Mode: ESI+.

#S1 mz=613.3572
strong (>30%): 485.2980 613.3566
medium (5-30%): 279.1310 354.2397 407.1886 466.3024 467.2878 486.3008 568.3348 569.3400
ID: Ion C31H50N4NaO7+, likely [M+Na]+ of C31H50N4O7; structure open. It comes off at 7.3 min.
Fragment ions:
407.1886 = C17H28N4NaO6+
466.3024 = C26H41N3NaO3+
568.3348 = C30H47N3NaO6+ loss of CH3NO
613.3566 = C31H50N4NaO7+ (precursor)

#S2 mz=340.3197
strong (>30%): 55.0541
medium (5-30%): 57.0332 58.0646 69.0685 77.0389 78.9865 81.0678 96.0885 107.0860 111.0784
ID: The ion is C21H42NO2+. It comes off at 7.5 min.
Structure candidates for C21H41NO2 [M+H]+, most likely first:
N-(3-hydroxypropyl)octadec-9-enamide, CCCCCCCCC=CCCCCCCCC(=O)NCCCO (0.17)
not listed (0.83)
Fragment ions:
55.0541 = C4H7+
57.0332 = C3H5O+
58.0646 = C3H8N+
77.0389 = C6H5+
107.0860 = C8H11+

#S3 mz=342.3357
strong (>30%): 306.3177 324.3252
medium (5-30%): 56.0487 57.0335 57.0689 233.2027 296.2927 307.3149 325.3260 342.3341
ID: The ion is C21H44NO2+. It comes off at 7.7 min.
Fragment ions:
56.0487 = C3H6N+
57.0335 = C3H5O+
57.0689 = C4H9+
296.2927 = C19H38NO+ loss of C2H6O
324.3252 = C21H42NO+ loss of H2O
342.3341 = C21H44NO2+ (precursor)

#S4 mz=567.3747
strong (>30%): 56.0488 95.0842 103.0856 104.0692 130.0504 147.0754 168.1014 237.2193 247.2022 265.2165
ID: Ion C29H51N4O7+, likely [M+H]+ of C29H50N4O7; structure open. Another ion of the same compound would help confirm this. It comes off at 8.0 min.
Fragment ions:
56.0488 = C3H6N+
103.0856 = C4H11N2O+
130.0504 = C5H8NO3+
147.0754 = C5H11N2O3+
168.1014 = C9H14NO2+
247.2022 = C12H27N2O3+
265.2165 = C17H29O2+

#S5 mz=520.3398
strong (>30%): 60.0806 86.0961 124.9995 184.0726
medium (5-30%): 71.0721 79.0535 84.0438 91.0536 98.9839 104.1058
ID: Fragments are those of a lysophosphatidylcholine. Mass fits LPC 18:2, C26H50NO7P, as [M+H]+. Double-bond position and branching are not determined. It comes off at 8.6 min.
Fragment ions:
60.0806 = C3H10N+
79.0535 = C6H7+
84.0438 = C4H6NO+
86.0961 = C5H12N+
91.0536 = C7H7+
98.9839 = H4O4P+
104.1058 = C5H14NO+
124.9995 = C2H6O4P+
184.0726 = C5H15NO4P+

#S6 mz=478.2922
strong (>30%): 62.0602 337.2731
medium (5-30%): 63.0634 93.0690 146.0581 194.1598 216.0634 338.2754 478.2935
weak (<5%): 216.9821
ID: Fragments are those of a lysophosphatidylethanolamine. Mass fits LPE 18:2, C23H44NO7P, as [M+H]+. The chain is known only by its carbons and double bonds. It comes off at 8.6 min.
Fragment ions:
62.0602 = C2H8NO+
93.0690 = C7H9+
216.0634 = C5H15NO6P+
337.2731 = C21H37O3+
478.2935 = C23H45NO7P+ (precursor)

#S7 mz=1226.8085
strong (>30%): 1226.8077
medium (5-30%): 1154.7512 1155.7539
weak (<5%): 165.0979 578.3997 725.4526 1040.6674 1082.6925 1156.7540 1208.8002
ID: [M+Na]+ of C61H109N11O13: Leucinostatin B, CCC(=O)CC(O)CC(C)CC(NC(=O)C1CC(C)CN1C(=O)C=CC(C)CC)C(=O)NC(C(=O)NC(C)(C)C(=O)NC(CC(C)C)C(=O)NC(CC(C)C)C(=O)NC(C)(C)C(=O)NC(C)(C)C(=O)NCCC(=O)NC(C)CNC)C(O)C(C)C, or an isomer much like it. Class: Peptidomimetics. It comes off at 8.8 min.
Structure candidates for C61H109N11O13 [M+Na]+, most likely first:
Leucinostatin B, CCC(=O)CC(O)CC(C)CC(NC(=O)C1CC(C)CN1C(=O)C=CC(C)CC)C(=O)NC(C(=O)NC(C)(C)C(=O)NC(CC(C)C)C(=O)NC(CC(C)C)C(=O)NC(C)(C)C(=O)NC(C)(C)C(=O)NCCC(=O)NC(C)CNC)C(O)C(C)C (0.93)
not listed (0.07)
Fragment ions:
165.0979 = C4H13N4O3+
1208.8002 = C61H107N11NaO12+ loss of H2O
1226.8077 = C61H109N11NaO13+ (precursor)

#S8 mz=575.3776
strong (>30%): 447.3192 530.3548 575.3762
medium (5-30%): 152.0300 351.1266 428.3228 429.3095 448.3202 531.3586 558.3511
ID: Ion C29H52N4NaO6+, likely [M+Na]+ of C29H52N4O6; structure open. It comes off at 9.1 min.
Fragment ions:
351.1266 = C13H20N4NaO6+
428.3228 = C24H43N3NaO2+
530.3548 = C28H49N3NaO5+ loss of CH3NO
558.3511 = C29H49N3NaO6+ loss of NH3
575.3762 = C29H52N4NaO6+ (precursor)

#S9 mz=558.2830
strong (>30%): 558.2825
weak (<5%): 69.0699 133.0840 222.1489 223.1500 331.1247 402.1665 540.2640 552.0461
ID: Not annotated. It comes off at 9.3 min.

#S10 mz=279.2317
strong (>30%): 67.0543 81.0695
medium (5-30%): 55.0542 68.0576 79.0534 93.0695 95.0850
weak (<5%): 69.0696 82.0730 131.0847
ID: The ion is C18H31O2+. Class: Fatty Acyls. It comes off at 9.3 min.
Fragment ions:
55.0542 = C4H7+
67.0543 = C5H7+
79.0534 = C6H7+
81.0695 = C6H9+
93.0695 = C7H9+
95.0850 = C7H11+
131.0847 = C10H11+

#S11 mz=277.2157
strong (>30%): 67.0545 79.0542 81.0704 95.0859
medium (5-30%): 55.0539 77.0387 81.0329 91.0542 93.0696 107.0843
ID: The ion is C18H29O2+. It comes off at 9.7 min.
Fragment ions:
55.0539 = C4H7+
67.0545 = C5H7+
77.0387 = C6H5+
79.0542 = C6H7+
81.0329 = C5H5O+
81.0704 = C6H9+
91.0542 = C7H7+
93.0696 = C7H9+
95.0859 = C7H11+

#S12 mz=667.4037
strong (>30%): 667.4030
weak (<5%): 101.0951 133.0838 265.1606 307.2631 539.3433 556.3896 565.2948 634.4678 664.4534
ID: Not annotated. It comes off at 10.0 min.

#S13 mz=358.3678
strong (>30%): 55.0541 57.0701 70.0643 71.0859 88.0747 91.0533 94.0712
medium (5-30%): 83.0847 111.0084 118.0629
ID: The ion is C22H48NO2+. It comes off at 10.3 min.
Structure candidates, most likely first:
Stearyldiethanolamine, CCCCCCCCCCCCCCCCCCN(CCO)CCO as [M+H]+ (0.11)
Butyl stearate, CCCCCCCCCCCCCCCCCC(=O)OCCCC as [M+NH4]+ (0.03)
not listed (0.86)
Fragment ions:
55.0541 = C4H7+
57.0701 = C4H9+
70.0643 = C4H8N+
71.0859 = C5H11+
83.0847 = C6H11+
88.0747 = C4H10NO+

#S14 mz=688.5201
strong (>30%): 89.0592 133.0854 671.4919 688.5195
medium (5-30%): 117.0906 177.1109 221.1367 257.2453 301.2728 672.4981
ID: Level 3: related to the [M+NH4]+ ion of Polidocanol, CCCCCCCCCCCCOCCOCCOCCOCCOCCOCCOCCOCCOCCO, with +C4H8O2 (+88.0524 Da). So [M+NH4]+ of C34H70O12. The formula is firmer than the structure. It comes off at 10.7 min.
Fragment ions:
89.0592 = C4H9O2+
117.0906 = C6H13O2+
133.0854 = C6H13O3+
177.1109 = C8H17O4+
221.1367 = C10H21O5+
301.2728 = C18H37O3+
671.4919 = C34H71O12+ loss of NH3
688.5195 = C34H74NO12+ (precursor)

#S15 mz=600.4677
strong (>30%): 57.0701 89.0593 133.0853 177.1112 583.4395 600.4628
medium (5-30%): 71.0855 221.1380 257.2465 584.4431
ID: Tentative: Polidocanol (C30H62O10, [M+NH4]+), CCCCCCCCCCCCOCCOCCOCCOCCOCCOCCOCCOCCOCCO, or a close isomer. Chain isomers are possible. Compound class: Organic oxygen compounds > Organooxygen compounds. It comes off at 10.8 min.
Fragment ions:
57.0701 = C4H9+
71.0855 = C5H11+
89.0593 = C4H9O2+
133.0853 = C6H13O3+
177.1112 = C8H17O4+
221.1380 = C10H21O5+
257.2465 = C16H33O2+
583.4395 = C30H63O10+ loss of NH3
600.4628 = C30H66NO10+ (precursor)

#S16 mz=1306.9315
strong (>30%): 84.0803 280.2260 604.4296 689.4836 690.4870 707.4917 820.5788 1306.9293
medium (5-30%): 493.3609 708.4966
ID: No confident match or formula. It comes off at 10.8 min.

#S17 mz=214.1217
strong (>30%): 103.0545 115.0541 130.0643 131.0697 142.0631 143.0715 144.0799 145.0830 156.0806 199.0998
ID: The ion is C14H16NO+. Class: Indoles and derivatives. It comes off at 11.1 min.
Fragment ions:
103.0545 = C8H7+
115.0541 = C9H7+ loss of C5H9NO
130.0643 = C9H8N+ loss of C5H8O
144.0799 = C10H10N+ loss of C4H6O
156.0806 = C11H10N+ loss of C3H6O
199.0998 = C13H13NO+•

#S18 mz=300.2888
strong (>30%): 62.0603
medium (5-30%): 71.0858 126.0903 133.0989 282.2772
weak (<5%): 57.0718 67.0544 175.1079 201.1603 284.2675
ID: NAE 16:0, C18H37NO2, [M+H]+; N-acylethanolamine by its class-specific fragments. The spectrum gives chain length, not branching or attachment site. It comes off at 11.4 min.
Fragment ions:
62.0603 = C2H8NO+
67.0544 = C5H7+
71.0858 = C5H11+
126.0903 = C7H12NO+
282.2772 = C18H36NO+ loss of H2O

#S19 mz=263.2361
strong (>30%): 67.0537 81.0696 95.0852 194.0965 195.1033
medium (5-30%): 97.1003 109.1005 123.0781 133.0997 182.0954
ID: The ion is C18H31O+. It comes off at 11.9 min.
Fragment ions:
67.0537 = C5H7+
81.0696 = C6H9+
95.0852 = C7H11+
97.1003 = C7H13+
109.1005 = C8H13+

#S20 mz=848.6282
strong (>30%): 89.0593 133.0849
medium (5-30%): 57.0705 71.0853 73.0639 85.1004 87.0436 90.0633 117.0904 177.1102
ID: Ion C42H90NO15+, likely [M+NH4]+ of C42H86O15; structure open. Class: Organooxygen compounds. It comes off at 12.2 min.
Structure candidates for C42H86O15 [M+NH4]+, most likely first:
CCCCCCCCCCCCCCOCCOCCOCCOCCOCCOCCOCCOCCOCCOCCOCCOCCOCCOCCO (0.30)
not listed (0.70)
Fragment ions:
57.0705 = C4H9+
71.0853 = C5H11+
73.0639 = C4H9O+
85.1004 = C6H13+
87.0436 = C4H7O2+
89.0593 = C4H9O2+
117.0904 = C6H13O2+
133.0849 = C6H13O3+

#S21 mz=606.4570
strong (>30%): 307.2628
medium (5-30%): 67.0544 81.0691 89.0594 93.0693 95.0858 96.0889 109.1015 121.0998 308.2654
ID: The ion is C30H65NNaO9+. Another ion of the same compound would help confirm this. It comes off at 12.7 min.
Fragment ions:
67.0544 = C5H7+
81.0691 = C6H9+
89.0594 = C4H9O2+
93.0693 = C7H9+
95.0858 = C7H11+
109.1015 = C8H13+
307.2628 = C20H35O2+

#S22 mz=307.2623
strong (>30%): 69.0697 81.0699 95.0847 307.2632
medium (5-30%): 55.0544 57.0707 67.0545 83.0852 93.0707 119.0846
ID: The ion is C20H35O2+. It comes off at 12.8 min.
Fragment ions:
55.0544 = C4H7+
57.0707 = C4H9+
67.0545 = C5H7+
69.0697 = C5H9+
81.0699 = C6H9+
83.0852 = C6H11+
93.0707 = C7H9+
95.0847 = C7H11+
119.0846 = C9H11+
307.2632 = C20H35O2+ (precursor)

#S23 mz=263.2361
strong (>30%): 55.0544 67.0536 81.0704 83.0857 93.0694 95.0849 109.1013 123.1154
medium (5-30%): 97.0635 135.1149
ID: The ion is C18H31O+. It comes off at 12.9 min.
Fragment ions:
55.0544 = C4H7+
67.0536 = C5H7+
81.0704 = C6H9+
83.0857 = C6H11+
93.0694 = C7H9+
95.0849 = C7H11+
109.1013 = C8H13+

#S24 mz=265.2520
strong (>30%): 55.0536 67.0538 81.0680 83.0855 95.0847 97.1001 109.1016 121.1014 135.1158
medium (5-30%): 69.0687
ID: The ion is C18H33O+. Class: Fatty Acyls. It comes off at 13.0 min.
Fragment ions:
55.0536 = C4H7+
67.0538 = C5H7+
83.0855 = C6H11+
95.0847 = C7H11+
97.1001 = C7H13+
109.1016 = C8H13+
121.1014 = C9H13+
135.1158 = C10H15+

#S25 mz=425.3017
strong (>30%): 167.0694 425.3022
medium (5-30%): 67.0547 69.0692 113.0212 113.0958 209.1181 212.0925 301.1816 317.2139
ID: The ion is C28H41O3+. Possibly formed in the source. It comes off at 13.2 min.
Fragment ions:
67.0547 = C5H7+
69.0692 = C5H9+
113.0958 = C7H13O+
167.0694 = C9H11O3+
209.1181 = C12H17O3+
425.3022 = C28H41O3+ (precursor)

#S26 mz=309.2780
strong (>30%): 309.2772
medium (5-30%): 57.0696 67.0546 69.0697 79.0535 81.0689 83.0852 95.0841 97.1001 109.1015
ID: The ion is C20H37O2+. It comes off at 13.7 min.
Fragment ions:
57.0696 = C4H9+
67.0546 = C5H7+
69.0697 = C5H9+
79.0535 = C6H7+
81.0689 = C6H9+
83.0852 = C6H11+
97.1001 = C7H13+
109.1015 = C8H13+
309.2772 = C20H37O2+ (precursor)

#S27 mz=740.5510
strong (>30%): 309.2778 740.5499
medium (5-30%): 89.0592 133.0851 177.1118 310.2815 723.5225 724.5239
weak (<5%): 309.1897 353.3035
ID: Ion C38H78NO12+, likely [M+NH4]+ of C38H74O12; structure open. Class: Fatty Acyls. It comes off at 13.7 min.
Structure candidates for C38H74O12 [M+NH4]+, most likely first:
CCCCCCCCC=CCCCCCCCC(=O)OCCOCCOCCOCCOCCOCCOCCOCCOCCOCCO (in silico) (0.22)
not listed (0.78)
Fragment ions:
89.0592 = C4H9O2+
133.0851 = C6H13O3+
177.1118 = C8H17O4+
309.2778 = C20H37O2+
353.3035 = C22H41O3+
723.5225 = C38H75O12+ loss of NH3
724.5239 = C37H74NO12+ loss of CH4
740.5499 = C38H78NO12+ (precursor)

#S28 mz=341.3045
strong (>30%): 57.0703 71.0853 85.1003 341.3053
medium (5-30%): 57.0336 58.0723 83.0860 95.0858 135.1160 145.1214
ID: The ion is C21H41O3+. Class: Glycerolipids. It comes off at 14.1 min.
Fragment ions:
57.0336 = C3H5O+
57.0703 = C4H9+
71.0853 = C5H11+
83.0860 = C6H11+
85.1003 = C6H13+
95.0858 = C7H11+
135.1160 = C10H15+
145.1214 = C8H17O2+
341.3053 = C21H41O3+ (precursor)

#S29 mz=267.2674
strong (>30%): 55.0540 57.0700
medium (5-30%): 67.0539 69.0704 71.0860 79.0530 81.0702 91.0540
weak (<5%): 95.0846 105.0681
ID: The ion is C18H35O+. It comes off at 14.2 min.
Fragment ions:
55.0540 = C4H7+
57.0700 = C4H9+
67.0539 = C5H7+
69.0704 = C5H9+
71.0860 = C5H11+
81.0702 = C6H9+
95.0846 = C7H11+

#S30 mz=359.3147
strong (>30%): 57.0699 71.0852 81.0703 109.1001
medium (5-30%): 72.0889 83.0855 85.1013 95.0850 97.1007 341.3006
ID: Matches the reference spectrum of MG 18:0: C21H42O4, ion [M+H]+. Belongs to monoacylglycerol. It comes off at 14.3 min.
Fragment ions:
57.0699 = C4H9+
71.0852 = C5H11+
81.0703 = C6H9+
83.0855 = C6H11+
85.1013 = C6H13+
95.0850 = C7H11+
97.1007 = C7H13+
109.1001 = C8H13+

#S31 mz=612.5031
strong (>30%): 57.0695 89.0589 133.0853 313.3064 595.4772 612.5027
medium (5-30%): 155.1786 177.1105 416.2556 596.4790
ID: Ion C32H70NO9+, likely [M+NH4]+ of C32H66O9; structure open. Class: Organooxygen compounds. It comes off at 14.4 min.
Structure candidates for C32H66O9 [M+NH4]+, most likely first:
CCCCCCCCCCCCCCCCOCCOCCOCCOCCOCCOCCOCCOCCO (0.53)
not listed (0.47)
Fragment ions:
57.0695 = C4H9+
155.1786 = C11H23+
595.4772 = C32H67O9+ loss of NH3
612.5027 = C32H70NO9+ (precursor)

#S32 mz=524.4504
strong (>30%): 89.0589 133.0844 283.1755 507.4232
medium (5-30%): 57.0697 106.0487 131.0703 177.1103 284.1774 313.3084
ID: Ion C28H62NO7+, likely [M+NH4]+ of C28H58O7; structure open. Class: Organooxygen compounds. It comes off at 14.6 min.
Structure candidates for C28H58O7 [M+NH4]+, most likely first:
CCCCCCCCCCCCCCCCOCCOCCOCCOCCOCCOCCO (0.49)
not listed (0.51)
Fragment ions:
57.0697 = C4H9+
131.0703 = C6H11O3+
283.1755 = C12H27O7+
507.4232 = C28H59O7+ loss of NH3

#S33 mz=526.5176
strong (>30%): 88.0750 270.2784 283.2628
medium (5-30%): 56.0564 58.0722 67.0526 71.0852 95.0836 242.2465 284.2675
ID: The ion is C33H68NO3+. It comes off at 14.8 min.
Fragment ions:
71.0852 = C5H11+
242.2465 = C15H32NO+
270.2784 = C17H36NO+
283.2628 = C18H35O2+

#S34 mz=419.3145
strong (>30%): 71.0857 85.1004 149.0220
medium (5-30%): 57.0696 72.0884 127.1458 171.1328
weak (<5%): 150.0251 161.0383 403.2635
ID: [M+H]+, C26H42O4, CC(C)CCCCCCOC(=O)c1ccccc1C(=O)OCCCCCCC(C)C, Diisononyl phthalate [level 2] Isomers are not excluded. Class: Benzenoids / Benzene and substituted derivatives. It comes off at 16.5 min.
Fragment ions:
57.0696 = C4H9+
71.0857 = C5H11+
85.1004 = C6H13+

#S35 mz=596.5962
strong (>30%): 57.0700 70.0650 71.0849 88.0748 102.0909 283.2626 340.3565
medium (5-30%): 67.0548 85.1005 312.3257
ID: The ion is C38H78NO3+. It comes off at 17.0 min.
Fragment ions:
57.0700 = C4H9+
67.0548 = C5H7+
71.0849 = C5H11+
85.1005 = C6H13+
283.2626 = C18H35O2+
312.3257 = C20H42NO+
340.3565 = C22H46NO+

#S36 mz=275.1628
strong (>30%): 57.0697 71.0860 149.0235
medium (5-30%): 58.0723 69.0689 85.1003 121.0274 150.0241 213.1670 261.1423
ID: The ion is C17H23O3+. Class: Benzene and substituted derivatives. It comes off at 17.2 min.
Structure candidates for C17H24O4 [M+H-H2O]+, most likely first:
monoisononyl phthalate, CC(C)CCCCCCOC(=O)c1ccccc1C(=O)O (0.22)
2-(3,5,5-trimethylhexoxycarbonyl)benzoic acid, CC(CCOC(=O)c1ccccc1C(=O)O)CC(C)(C)C (0.05)
not listed (0.73)
Fragment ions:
57.0697 = C4H9+
69.0689 = C5H9+
71.0860 = C5H11+
85.1003 = C6H13+
121.0274 = C7H5O2+
149.0235 = C8H5O3+

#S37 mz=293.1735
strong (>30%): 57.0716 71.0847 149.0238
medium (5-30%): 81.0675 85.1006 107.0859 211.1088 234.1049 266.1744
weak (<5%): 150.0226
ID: Ion C17H25O4+, likely [M+H]+ of C17H24O4; structure open. Class: Benzene and substituted derivatives. It comes off at 19.2 min.
Structure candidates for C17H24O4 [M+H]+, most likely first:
monoisononyl phthalate, CC(C)CCCCCCOC(=O)c1ccccc1C(=O)O (0.12)
2-nonoxycarbonylbenzoic acid, CCCCCCCCCOC(=O)c1ccccc1C(=O)O (0.04)
not listed (0.84)
Fragment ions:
71.0847 = C5H11+
85.1006 = C6H13+
107.0859 = C8H11+
149.0238 = C8H5O3+

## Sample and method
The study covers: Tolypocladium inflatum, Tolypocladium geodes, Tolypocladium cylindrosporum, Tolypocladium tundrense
MS platform: 6545 Q-TOF LC/MS
Preparation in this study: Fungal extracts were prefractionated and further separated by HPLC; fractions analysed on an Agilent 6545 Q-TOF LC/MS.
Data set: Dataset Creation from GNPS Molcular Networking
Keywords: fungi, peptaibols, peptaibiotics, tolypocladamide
